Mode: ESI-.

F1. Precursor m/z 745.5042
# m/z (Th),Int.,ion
88.9998,5,
110.9068,5,
255.2325,57,C16H31O2-
259.2471,6,
279.2328,100,C18H31O2-
283.2422,11,C21H31-
327.2314,31,
333.2306,5,
699.4803,12,
745.4980,95,precursor
Assignment: Ion C40H74O10P-, likely [M-H]- of C40H75O10P; structure open. Confidence 0.94. RT = 8.3 min Energy setting: 25.

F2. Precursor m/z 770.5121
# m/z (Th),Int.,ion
229.1957,7,C17H25-
283.2427,46,C21H31-
327.2328,100,C22H31O2-
442.2715,11,C23H41NO5P-
460.2834,35,C23H43NO6P-
770.5140,44,precursor
Assignment: Ion C45H73NO7P-, likely [M-H]- of C45H74NO7P; structure open. Class: Glycerophospholipids. Confidence 0.97. RT = 8.3 min Energy setting: 25.

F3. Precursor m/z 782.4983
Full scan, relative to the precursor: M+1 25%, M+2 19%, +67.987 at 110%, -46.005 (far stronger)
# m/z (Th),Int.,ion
78.9582,18,O3P-
115.0391,12,C5H7O3-
140.0101,7,
152.9949,44,C3H6O5P-
167.1069,6,C10H15O2-
203.1780,4,
255.2325,100,C16H31O2-
257.2278,8,C19H29-
283.2642,46,C18H35O2-
301.2206,33,
303.2340,34,
319.2278,36,C20H31O3-
391.2251,81,C19H36O6P-
409.2349,28,C19H38O7P-
439.2255,14,C23H36O6P-
480.3103,14,C23H47NO7P-
596.7424,4,
695.4678,75,
Assignment: phosphatidylserine; PS 16:0_20:4; C42H74NO10P; [M-H]-. Chain lengths come from the fragments; sn-positions and double-bond positions are open. RT = 8.3 min Energy setting: 25.

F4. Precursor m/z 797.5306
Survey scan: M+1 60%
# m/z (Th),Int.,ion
110.9418,7,
152.9947,9,
154.1919,6,
279.2335,38,C18H31O2-
281.2485,10,C18H33O2-
303.2324,35,C20H31O2-
305.2502,12,
307.2643,100,C20H35O2-
710.4842,10,
737.4844,8,
797.5342,94,precursor
Assignment: Ion C44H78O10P-, likely [M-H]- of C44H79O10P; structure open. Confidence 0.97. RT = 8.3 min Energy setting: 25.

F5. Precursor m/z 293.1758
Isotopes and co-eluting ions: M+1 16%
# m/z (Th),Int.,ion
193.1593,12,C13H21O-
220.1465,19,C14H20O2-•
221.1544,71,C14H21O2-
236.1050,100,C13H16O4-•
249.1865,7,C16H25O2-
293.1764,34,precursor
Assignment: Ion formula C17H25O4-; adduct and structure open. Confidence 1.00. RT = 8.2 min Energy setting: 25.

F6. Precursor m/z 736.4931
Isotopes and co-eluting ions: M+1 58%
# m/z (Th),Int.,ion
140.0108,5,C2H7NO4P-
255.2329,52,C16H31O2-
257.2277,18,C19H29-
301.2173,100,C20H29O2-
303.2322,6,C20H31O2-
452.2804,13,
736.4933,40,precursor
Assignment: Head-group and chain ions give phosphatidylethanolamine: PE 16:0_20:5, C41H72NO8P, [M-H]-. Chain lengths come from the fragments; sn-positions and double-bond positions are open. RT = 8.3 min Energy setting: 25.

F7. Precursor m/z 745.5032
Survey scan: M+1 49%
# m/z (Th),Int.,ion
152.9952,9,C3H6O5P-
255.2329,31,C16H31O2-
279.2330,100,C18H31O2-
483.2692,5,
699.4781,7,
745.5029,77,precursor
Assignment: PG 16:0_18:2, C40H75O10P, [M-H]-; phosphatidylglycerol (or its isomer BMP) by its class-specific fragments. Double-bond positions are not determined. RT = 8.2 min Energy setting: 25.

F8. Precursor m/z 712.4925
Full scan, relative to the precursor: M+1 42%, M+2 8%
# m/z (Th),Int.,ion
253.2170,35,C16H29O2-
279.2328,100,C18H31O2-
450.2616,5,C21H41NO7P-
712.4927,26,precursor
Assignment: [M-H]- of PE 16:1_18:2, C39H72NO8P (rule-based lipid annotation). Chain lengths come from the fragments; sn-positions and double-bond positions are open. RT = 8.2 min Energy setting: 25.

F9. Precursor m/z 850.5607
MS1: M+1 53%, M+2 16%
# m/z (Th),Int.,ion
168.0425,5,C4H11NO4P-
229.1959,5,C17H25-
255.2328,66,C16H31O2-
283.2430,37,C21H31-
327.2327,100,C22H31O2-
480.3095,17,C23H47NO7P-
790.5391,77,C45H77NO8P-
Assignment: Head-group and chain ions give phosphatidylcholine: PC 16:0_22:6, C46H80NO8P, [M+HCOO]-. RT = 8.3 min Energy setting: 25.

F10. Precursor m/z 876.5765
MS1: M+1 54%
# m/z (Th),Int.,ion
168.0417,7,
259.2423,5,C19H31-
279.2329,93,C18H31O2-
301.2126,19,
303.1942,6,
303.2329,98,C20H31O2-
305.2486,50,C20H33O2-
327.2326,5,C22H31O2-
329.2481,27,C22H33O2-
530.3267,8,
725.5190,5,
816.3800,6,
816.5547,100,C47H79NO8P-
Assignment: Level 3: PC 40:7 | C48H82NO8P | [M+HCOO]-. RT = 8.2 min Energy setting: 25.

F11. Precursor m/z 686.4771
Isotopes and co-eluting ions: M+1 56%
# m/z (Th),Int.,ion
113.0696,12,
227.2015,15,C14H27O2-
251.2012,100,C16H27O2-
255.2331,44,C16H31O2-
279.2320,46,C18H31O2-
301.2414,28,C20H31NO-•
445.1870,14,
626.9520,16,
686.4797,27,precursor
Assignment: Lipid PE 32:2 (C37H70NO8P, [M-H]-); chains and positions are not fixed. Confidence 0.95. RT = 8.2 min Energy setting: 25.

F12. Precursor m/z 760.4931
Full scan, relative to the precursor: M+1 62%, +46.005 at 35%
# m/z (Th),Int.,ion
93.0698,4,
135.1168,4,
140.0111,13,C2H7NO4P-
196.0378,8,C5H11NO5P-
214.0480,8,C5H13NO6P-
229.1955,5,C17H25-
253.2173,23,C16H29O2-
255.2330,48,C16H31O2-
281.2259,25,
283.2433,38,C21H31-
325.2173,47,C22H29O2-
327.2330,100,C22H31O2-
328.2363,4,
450.2624,9,C21H41NO7P-
452.2760,12,
524.2784,34,C27H43NO7P-
760.4922,58,precursor
Assignment: PE 16:1_22:6, C43H72NO8P, [M-H]-; phosphatidylethanolamine by its class-specific fragments. Chain lengths come from the fragments; sn-positions and double-bond positions are open. RT = 8.2 min Energy setting: 25.

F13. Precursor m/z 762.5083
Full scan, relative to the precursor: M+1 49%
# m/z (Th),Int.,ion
140.0106,8,
196.0376,7,C5H11NO5P-
255.2327,4,C16H31O2-
257.2272,20,C19H29-
279.2330,34,C18H31O2-
281.2485,61,C18H33O2-
301.2176,100,C20H29O2-
303.2328,80,C20H31O2-
327.2329,5,C22H31O2-
476.2814,7,
478.2935,11,C23H45NO7P-
762.5082,62,precursor
Assignment: Level 3: PE 38:6 | C43H74NO8P | [M-H]-. Sum composition; the individual chains are not resolved. RT = 8.3 min Energy setting: 25.

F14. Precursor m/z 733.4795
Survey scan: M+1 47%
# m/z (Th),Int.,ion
78.9578,7,
100.0029,6,
110.9845,8,CH4O4P-
112.0592,6,
160.0431,6,
167.0112,8,C4H8O5P-
168.0421,7,
212.8542,6,
224.0113,5,
229.1970,9,C17H25-
241.2173,15,C15H29O2-
255.2328,100,C16H31O2-
267.2339,7,
281.2488,52,C18H33O2-
283.2427,38,C21H31-
301.2102,30,
327.2328,96,C22H31O2-
340.8009,6,
367.7082,6,
423.2512,20,C20H40O7P-
673.5286,73,
Assignment: [M-H]- of C42H71O8P: CCC=CCC=CCC=CCC=CCC=CCC=CCCC(=O)OC(COC(=O)CCCCCCCCCCCCCCC)COP(=O)(O)OC, or an isomer much like it. Class: Glycerophospholipids. Confidence 0.96. RT = 8.2 min Energy setting: 25.
Ranked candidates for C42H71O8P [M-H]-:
  CCC=CCC=CCC=CCC=CCC=CCC=CCCC(=O)OC(COC(=O)CCCCCCCCCCCCCCC)COP(=O)(O)OC: 0.15
  CCC=CCC=CCC=CCC=CCC=CCC=CCCC(=O)OC(COC(=O)CCCCCCCCCCCCCC)COP(=O)(O)OCC: 0.07
  CCC=CCC=CCC=CCC=CCC=CCC=CCCC(=O)OCC(COP(=O)(O)OC)OC(=O)CCCCCCCCCCCCCCC (in silico): 0.04
  CCC=CCC=CCC=CCC=CCC=CCCCC(=O)OC(COC(=O)CCCCCCCC=CCCCCCCCC)COP(=O)(O)OC: 0.03
  not listed: 0.71

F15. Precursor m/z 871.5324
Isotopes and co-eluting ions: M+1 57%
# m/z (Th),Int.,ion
78.9577,2,
112.9841,3,
152.9948,5,C3H6O5P-
223.0004,4,C6H8O7P-
241.0115,11,C6H10O8P-
269.2473,15,
301.2274,9,
303.2335,18,C20H31O2-
304.2356,4,
320.2335,2,
404.2615,2,
405.2431,6,C27H33O3-
567.2953,11,
585.3077,2,
601.2839,2,
811.5853,5,
871.5378,100,precursor
Assignment: Fragments are those of a phosphatidylinositol. Mass fits PI 17:0_20:4, C46H81O13P, as [M-H]-. RT = 8.2 min Energy setting: 25.

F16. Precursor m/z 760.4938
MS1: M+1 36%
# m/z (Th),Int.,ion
140.0107,9,C2H7NO4P-
196.0381,10,C5H11NO5P-
214.0471,7,
253.2175,38,C16H29O2-
255.2037,9,
255.2327,100,C16H31O2-
281.2268,28,C21H29-
283.2437,24,C21H31-
325.2188,29,
327.2328,76,C22H31O2-
334.7418,6,
417.3824,6,
452.2773,62,C21H43NO7P-
468.0078,6,
524.2751,21,
760.4907,43,precursor
Assignment: [M-H]- of PE 16:1_22:6, C43H72NO8P (rule-based lipid annotation). Chain lengths come from the fragments; sn-positions and double-bond positions are open. RT = 8.3 min Energy setting: 25.

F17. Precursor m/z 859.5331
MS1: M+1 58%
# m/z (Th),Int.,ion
151.0750,7,
196.7989,6,
229.9898,6,
241.0117,17,C6H10O8P-
277.2164,20,C18H29O2-
283.2650,16,C18H35O2-
301.2294,8,
336.2498,7,
360.2136,7,
412.2941,6,
419.2562,8,C21H40O6P-
570.5157,7,
581.3155,8,
599.9980,7,
859.5342,100,precursor
Assignment: PI 18:0_18:3, C45H81O13P, [M-H]-; phosphatidylinositol by its class-specific fragments. Double-bond positions are not determined. RT = 8.3 min Energy setting: 25.

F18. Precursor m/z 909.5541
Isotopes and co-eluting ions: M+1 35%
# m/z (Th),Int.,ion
78.9576,3,
101.0601,3,C5H9O2-
110.9383,1,
152.9947,5,C3H6O5P-
223.0003,5,C6H8O7P-
241.0114,19,C6H10O8P-
259.0226,1,C6H12O9P-
283.2676,16,
289.0729,1,
297.0377,2,C9H14O9P-
301.2192,7,
315.0469,1,
327.2328,13,C22H31O2-
419.2564,11,C21H40O6P-
463.2244,1,C25H36O6P-
581.3107,10,C27H50O11P-
599.3173,3,
625.2802,1,
684.7293,1,
909.5501,100,precursor
Assignment: Ion formula C49H82O13P-; adduct and structure open. Confidence 0.99. RT = 8.3 min Energy setting: 25.

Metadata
Sample origin: Mus musculus
Acquired on: Thermo Q Exactive Plus Orbitrap
Study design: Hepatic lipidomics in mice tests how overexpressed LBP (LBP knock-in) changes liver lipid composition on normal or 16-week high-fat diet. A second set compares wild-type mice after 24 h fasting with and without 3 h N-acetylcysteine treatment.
Treatment: 24 h fasting then N-acetylcysteine
Method: negative mode, reversed phase C18
Time: 3 h NAC
Material: liver
Genotype: wild type
Study: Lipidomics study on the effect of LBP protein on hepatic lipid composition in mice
